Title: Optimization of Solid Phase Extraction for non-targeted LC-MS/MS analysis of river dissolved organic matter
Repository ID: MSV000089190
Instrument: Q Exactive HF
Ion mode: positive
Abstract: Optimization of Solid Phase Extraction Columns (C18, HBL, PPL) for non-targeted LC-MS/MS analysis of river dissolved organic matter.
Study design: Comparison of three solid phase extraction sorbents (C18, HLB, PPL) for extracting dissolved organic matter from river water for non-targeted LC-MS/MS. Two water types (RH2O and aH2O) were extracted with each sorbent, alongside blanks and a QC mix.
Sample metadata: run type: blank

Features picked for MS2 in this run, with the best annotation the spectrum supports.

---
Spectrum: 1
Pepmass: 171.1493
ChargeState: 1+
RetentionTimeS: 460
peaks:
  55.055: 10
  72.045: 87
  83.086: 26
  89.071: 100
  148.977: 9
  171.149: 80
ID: C9H19N2O+; most likely C9H18N2O as [M+H]+. No structure assigned. Confidence 0.90.
Assigned peaks: 55.055 C4H7+ (C5H12N2O lost); 72.045 C3H6NO+ (C6H13N lost); 83.086 C6H11+ (C3H8N2O lost); 89.071 C3H9N2O+ (C6H10 lost); 171.149 C9H19N2O+ (precursor)
Ranked candidates for C9H18N2O [M+H]+: 3-Cyclohexyl-1,1-dimethylurea, CN(C)C(=O)NC1CCCCC1, p=24%; not listed, p=76%

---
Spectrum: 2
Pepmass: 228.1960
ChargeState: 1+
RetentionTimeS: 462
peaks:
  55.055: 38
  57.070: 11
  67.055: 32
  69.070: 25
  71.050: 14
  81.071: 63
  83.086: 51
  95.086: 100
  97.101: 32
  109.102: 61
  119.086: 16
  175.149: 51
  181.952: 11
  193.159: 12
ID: Composition C13H26NO2+; not identified further. Confidence 1.00.
Assigned peaks: 55.055 C4H7+ (C9H19NO2 lost); 57.070 C4H9+ (C9H17NO2 lost); 67.055 C5H7+ (C8H19NO2 lost); 69.070 C5H9+ (C8H17NO2 lost); 71.050 C4H7O+ (C9H19NO lost); 81.071 C6H9+ (C7H17NO2 lost); 83.086 C6H11+ (C7H15NO2 lost); 95.086 C7H11+ (C6H15NO2 lost); 97.101 C7H13+ (C6H13NO2 lost); 109.102 C8H13+ (C5H13NO2 lost); 119.086 C9H11+ (C4H15NO2 lost); 175.149 C13H19+ (2 H2O + NH3 lost); 193.159 C13H21O+ (H2O + NH3 lost)

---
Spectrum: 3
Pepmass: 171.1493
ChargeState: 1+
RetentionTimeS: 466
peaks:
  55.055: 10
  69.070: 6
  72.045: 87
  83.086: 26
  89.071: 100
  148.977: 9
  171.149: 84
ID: C9H19N2O+; most likely C9H18N2O as [M+H]+. No structure assigned. Confidence 0.90.
Assigned peaks: 55.055 C4H7+ (C5H12N2O lost); 69.070 C5H9+ (C4H10N2O lost); 72.045 C3H6NO+ (C6H13N lost); 83.086 C6H11+ (C3H8N2O lost); 89.071 C3H9N2O+ (C6H10 lost); 171.149 C9H19N2O+ (precursor)
Ranked candidates for C9H18N2O [M+H]+: 3-Cyclohexyl-1,1-dimethylurea, CN(C)C(=O)NC1CCCCC1, p=24%; not listed, p=76%

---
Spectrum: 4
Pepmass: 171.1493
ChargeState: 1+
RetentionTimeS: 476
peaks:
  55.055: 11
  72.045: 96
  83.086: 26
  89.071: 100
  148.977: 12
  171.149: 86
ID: C9H19N2O+; most likely C9H18N2O as [M+H]+. No structure assigned. Confidence 0.90.
Assigned peaks: 55.055 C4H7+ (C5H12N2O lost); 72.045 C3H6NO+ (C6H13N lost); 83.086 C6H11+ (C3H8N2O lost); 89.071 C3H9N2O+ (C6H10 lost); 171.149 C9H19N2O+ (precursor)
Ranked candidates for C9H18N2O [M+H]+: 3-Cyclohexyl-1,1-dimethylurea, CN(C)C(=O)NC1CCCCC1, p=24%; not listed, p=76%

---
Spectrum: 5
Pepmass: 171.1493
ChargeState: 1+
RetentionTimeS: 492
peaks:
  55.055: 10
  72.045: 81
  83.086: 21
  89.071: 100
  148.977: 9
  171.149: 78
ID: C9H19N2O+; most likely C9H18N2O as [M+H]+. No structure assigned. Confidence 0.91.
Assigned peaks: 55.055 C4H7+ (C5H12N2O lost); 72.045 C3H6NO+ (C6H13N lost); 83.086 C6H11+ (C3H8N2O lost); 89.071 C3H9N2O+ (C6H10 lost); 171.149 C9H19N2O+ (precursor)
Ranked candidates for C9H18N2O [M+H]+: 3-Cyclohexyl-1,1-dimethylurea, CN(C)C(=O)NC1CCCCC1, p=24%; not listed, p=76%

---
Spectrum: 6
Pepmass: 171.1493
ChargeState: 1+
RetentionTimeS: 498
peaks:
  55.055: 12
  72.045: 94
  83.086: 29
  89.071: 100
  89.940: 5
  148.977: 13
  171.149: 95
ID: C9H19N2O+; most likely C9H18N2O as [M+H]+. No structure assigned. Confidence 0.90.
Assigned peaks: 55.055 C4H7+ (C5H12N2O lost); 72.045 C3H6NO+ (C6H13N lost); 83.086 C6H11+ (C3H8N2O lost); 89.071 C3H9N2O+ (C6H10 lost); 171.149 C9H19N2O+ (precursor)
Ranked candidates for C9H18N2O [M+H]+: 3-Cyclohexyl-1,1-dimethylurea, CN(C)C(=O)NC1CCCCC1, p=24%; not listed, p=76%

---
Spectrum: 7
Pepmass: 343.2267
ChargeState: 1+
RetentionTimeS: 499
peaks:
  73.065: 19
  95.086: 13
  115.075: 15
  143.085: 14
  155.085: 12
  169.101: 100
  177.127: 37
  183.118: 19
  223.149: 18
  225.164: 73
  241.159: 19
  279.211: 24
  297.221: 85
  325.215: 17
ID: Composition C22H31O3+; not identified further. Confidence 1.00.
Assigned peaks: 73.065 C4H9O+; 95.086 C7H11+; 115.075 C6H11O2+; 143.085 C11H11+; 155.085 C12H11+ (C10H20O3 lost); 169.101 C13H13+ (C9H18O3 lost); 177.127 C12H17O+ (C10H14O2 lost); 183.118 C14H15+ (C8H16O3 lost); 223.149 C17H19+ (C5H12O3 lost); 225.164 C17H21+ (C5H10O3 lost); 241.159 C17H21O+ (C5H10O2 lost); 279.211 C21H27+ (CH2O2 + H2O lost)

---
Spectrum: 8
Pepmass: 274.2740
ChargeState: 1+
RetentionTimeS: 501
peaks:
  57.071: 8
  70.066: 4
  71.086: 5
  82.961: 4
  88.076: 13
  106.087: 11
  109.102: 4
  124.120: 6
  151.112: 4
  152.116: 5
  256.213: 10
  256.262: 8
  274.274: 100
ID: C16H36NO2+; most likely C16H35NO2 as [M+H]+. No structure assigned. Confidence 0.95.
Assigned peaks: 57.071 C4H9+; 70.066 C4H8N+; 71.086 C5H11+; 88.076 C4H10NO+ (C12H26O lost); 106.087 C4H12NO2+ (C12H24 lost); 109.102 C8H13+ (C8H23NO2 lost); 274.274 C16H36NO2+ (precursor)
Ranked candidates: Lauryldiethanolamine, CCCCCCCCCCCCN(CCO)CCO as [M+H]+, p=39%; Palmitic acid, CCCCCCCCCCCCCCCC(=O)O as [M+NH4]+, p=27%; not listed, p=34%

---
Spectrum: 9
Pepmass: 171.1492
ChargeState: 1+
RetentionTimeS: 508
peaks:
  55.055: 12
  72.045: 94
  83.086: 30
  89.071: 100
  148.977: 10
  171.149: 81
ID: C9H19N2O+; most likely C9H18N2O as [M+H]+. No structure assigned. Confidence 0.90.
Assigned peaks: 55.055 C4H7+ (C5H12N2O lost); 72.045 C3H6NO+ (C6H13N lost); 83.086 C6H11+ (C3H8N2O lost); 89.071 C3H9N2O+ (C6H10 lost); 171.149 C9H19N2O+ (precursor)
Ranked candidates for C9H18N2O [M+H]+: 3-Cyclohexyl-1,1-dimethylurea, CN(C)C(=O)NC1CCCCC1, p=24%; not listed, p=76%

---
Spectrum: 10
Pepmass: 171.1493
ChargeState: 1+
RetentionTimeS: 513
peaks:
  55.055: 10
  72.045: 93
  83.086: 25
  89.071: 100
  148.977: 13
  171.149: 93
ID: C9H19N2O+; most likely C9H18N2O as [M+H]+. No structure assigned. Confidence 0.90.
Assigned peaks: 55.055 C4H7+ (C5H12N2O lost); 72.045 C3H6NO+ (C6H13N lost); 83.086 C6H11+ (C3H8N2O lost); 89.071 C3H9N2O+ (C6H10 lost); 171.149 C9H19N2O+ (precursor)
Ranked candidates for C9H18N2O [M+H]+: 3-Cyclohexyl-1,1-dimethylurea, CN(C)C(=O)NC1CCCCC1, p=24%; not listed, p=76%

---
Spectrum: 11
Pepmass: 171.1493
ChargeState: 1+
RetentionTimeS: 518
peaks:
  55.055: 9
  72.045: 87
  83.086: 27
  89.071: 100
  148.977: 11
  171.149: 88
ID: C9H19N2O+; most likely C9H18N2O as [M+H]+. No structure assigned. Confidence 0.90.
Assigned peaks: 55.055 C4H7+ (C5H12N2O lost); 72.045 C3H6NO+ (C6H13N lost); 83.086 C6H11+ (C3H8N2O lost); 89.071 C3H9N2O+ (C6H10 lost); 171.149 C9H19N2O+ (precursor)
Ranked candidates for C9H18N2O [M+H]+: 3-Cyclohexyl-1,1-dimethylurea, CN(C)C(=O)NC1CCCCC1, p=24%; not listed, p=76%

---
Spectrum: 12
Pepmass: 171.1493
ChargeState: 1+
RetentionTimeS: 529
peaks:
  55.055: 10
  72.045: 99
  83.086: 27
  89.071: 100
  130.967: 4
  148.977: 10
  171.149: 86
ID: C9H19N2O+; most likely C9H18N2O as [M+H]+. No structure assigned. Confidence 0.90.
Assigned peaks: 55.055 C4H7+ (C5H12N2O lost); 72.045 C3H6NO+ (C6H13N lost); 83.086 C6H11+ (C3H8N2O lost); 89.071 C3H9N2O+ (C6H10 lost); 171.149 C9H19N2O+ (precursor)
Ranked candidates for C9H18N2O [M+H]+: 3-Cyclohexyl-1,1-dimethylurea, CN(C)C(=O)NC1CCCCC1, p=24%; not listed, p=76%
